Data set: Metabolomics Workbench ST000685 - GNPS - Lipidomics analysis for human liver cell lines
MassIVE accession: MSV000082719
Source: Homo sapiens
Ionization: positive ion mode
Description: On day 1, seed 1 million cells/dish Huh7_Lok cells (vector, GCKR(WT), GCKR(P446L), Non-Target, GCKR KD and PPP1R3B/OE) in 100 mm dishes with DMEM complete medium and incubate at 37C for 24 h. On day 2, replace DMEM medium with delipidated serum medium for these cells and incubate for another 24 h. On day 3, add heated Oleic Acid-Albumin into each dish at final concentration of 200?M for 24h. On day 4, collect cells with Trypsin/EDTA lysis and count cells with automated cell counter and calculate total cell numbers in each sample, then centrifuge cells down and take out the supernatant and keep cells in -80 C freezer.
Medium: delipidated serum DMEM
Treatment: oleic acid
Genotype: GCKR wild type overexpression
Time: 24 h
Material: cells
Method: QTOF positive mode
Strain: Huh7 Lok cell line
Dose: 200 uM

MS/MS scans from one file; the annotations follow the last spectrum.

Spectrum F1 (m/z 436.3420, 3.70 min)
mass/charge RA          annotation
89.0586     3
113.1309    5
149.0227    57          C8H5O3+
167.0320    13
195.1213    3
261.1503    8
279.1574    7           C16H23O4+
376.2609    21          C23H36O4+•
391.2846    37          C24H39O4+ (C2H7N lost)
419.3754    32
436.3433    100         C26H46NO4+ (precursor)
Spectrum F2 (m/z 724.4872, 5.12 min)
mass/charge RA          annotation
146.9787    1
184.0736    2
514.4601    10
519.4392    4
539.6915    1
541.4198    11
638.4501    4
665.4143    16          C35H63NaO8P+ (C3H9N lost)
697.5225    1
724.4908    100         C38H72NNaO8P+ (precursor)
Spectrum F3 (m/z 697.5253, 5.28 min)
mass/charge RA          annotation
514.4583    24
638.4509    39          C34H66NNaO6P+ (C3H9N lost)
697.5257    100         C37H75N2NaO6P+ (precursor)
Spectrum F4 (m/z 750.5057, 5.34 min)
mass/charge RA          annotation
146.9808    2           C2H5NaO4P+
540.4760    2
545.4553    3
567.4373    16
691.4296    17          C37H65NaO8P+ (C3H9N lost)
750.5056    100         C40H74NNaO8P+ (precursor)
Spectrum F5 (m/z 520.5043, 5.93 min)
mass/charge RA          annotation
252.2688    5           C17H34N+
264.2686    55          C18H34N+
280.2639    3           C18H34NO+
282.2799    7           C18H36NO+
502.4987    14          C34H64NO+ (H2O lost)
520.5098    100         C34H66NO2+ (precursor)
Spectrum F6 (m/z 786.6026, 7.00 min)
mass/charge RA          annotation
124.9998    3           C2H6O4P+
184.0724    41          C5H15NO4P+
184.9573    2
522.3552    2           C26H53NO7P+
784.0698    5
786.5997    100         C44H85NO8P+ (precursor)
Spectrum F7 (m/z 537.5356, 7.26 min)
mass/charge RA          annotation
281.2956    70          C18H37N2+
282.2799    100         C18H36NO+
299.3065    60          C18H39N2O+
519.5264    5           C34H67N2O+ (H2O lost)
537.5366    87          C34H69N2O2+ (precursor)
Spectrum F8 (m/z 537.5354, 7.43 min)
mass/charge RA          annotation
281.2956    54          C18H37N2+
282.2799    97          C18H36NO+
299.3063    50          C18H39N2O+
537.5359    100         C34H69N2O2+ (precursor)
Spectrum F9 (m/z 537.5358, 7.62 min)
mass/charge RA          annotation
281.2952    66          C18H37N2+
282.2793    100         C18H36NO+
299.3059    58          C18H39N2O+
519.5250    4           C34H67N2O+ (H2O lost)
537.5353    97          C34H69N2O2+ (precursor)
Spectrum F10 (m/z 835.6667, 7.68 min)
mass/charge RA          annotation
652.6019    13
776.5263    1
776.5949    23          C44H84NNaO6P+ (C3H9N lost)
835.6674    100         C47H93N2NaO6P+ (precursor)
Spectrum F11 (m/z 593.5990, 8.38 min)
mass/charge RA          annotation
309.3267    40          C20H41N2+
310.3110    64          C20H40NO+
327.3376    39          C20H43N2O+
575.5869    3           C38H75N2O+ (H2O lost)
593.5980    100         C38H77N2O2+ (precursor)
Spectrum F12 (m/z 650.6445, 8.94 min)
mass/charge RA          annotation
252.2677    8           C17H34N+
264.2679    54          C18H34N+
282.2789    8           C18H36NO+
614.6225    10          C42H80NO+ (2 H2O lost)
632.6348    100         C42H82NO2+ (H2O lost)
650.6454    31          C42H84NO3+ (precursor)

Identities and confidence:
F1 (436.3420): Likely formula C26H42O4 ([M+NH4]+, ion C26H46NO4+). Class: Benzene and substituted derivatives.
F2 (724.4872): Likely formula C38H72NO8P ([M+Na]+, ion C38H72NNaO8P+). Class: Glycerophospholipids.
F3 (697.5253): [M+Na]+ of SM 32:1;O2, C37H75N2O6P. Confidence 0.97.
F4 (750.5057): Likely formula C40H74NO8P ([M+Na]+, ion C40H74NNaO8P+). Class: Glycerophospholipids.
F5 (520.5043): Likely formula C34H67NO3 ([M+H-H2O]+, ion C34H66NO2+). Class: Sphingolipids.
F6 (786.6026): Lipid: PC 36:2 (C44H84NO8P, [M+H]+).
F7 (537.5356): Likely formula C34H68N2O2 ([M+H]+, ion C34H69N2O2+). Class: Fatty Acyls. Confidence 0.98.
Chance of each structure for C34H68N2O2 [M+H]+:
N-[2-(hexadecanoylamino)ethyl]hexadecanamide, CCCCCCCCCCCCCCCC(=O)NCCNC(=O)CCCCCCCCCCCCCCC 62%
2-hexyl-N-[2-(2-hexyldecanoylamino)ethyl]decanamide, CCCCCCCCC(CCCCCC)C(=O)NCCNC(=O)C(CCCCCC)CCCCCCCC 4%
not listed 34%
F8 (537.5354): Likely formula C34H68N2O2 ([M+H]+, ion C34H69N2O2+). Class: Fatty Acyls. Confidence 0.99.
Chance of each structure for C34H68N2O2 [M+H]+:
N-[2-(hexadecanoylamino)ethyl]hexadecanamide, CCCCCCCCCCCCCCCC(=O)NCCNC(=O)CCCCCCCCCCCCCCC 62%
2-hexyl-N-[2-(2-hexyldecanoylamino)ethyl]decanamide, CCCCCCCCC(CCCCCC)C(=O)NCCNC(=O)C(CCCCCC)CCCCCCCC 4%
not listed 34%
F9 (537.5358): Composition C34H69N2O2+; not identified further. Class: Fatty Acyls. Confidence 1.00.
F10 (835.6667): [M+Na]+ of SM 42:2;O2, C47H93N2O6P.
F11 (593.5990): Composition C38H77N2O2+; not identified further. Confidence 1.00.
F12 (650.6445): Lipid: Cer 18:1;O2/24:0 (C42H83NO3, [M+H]+).
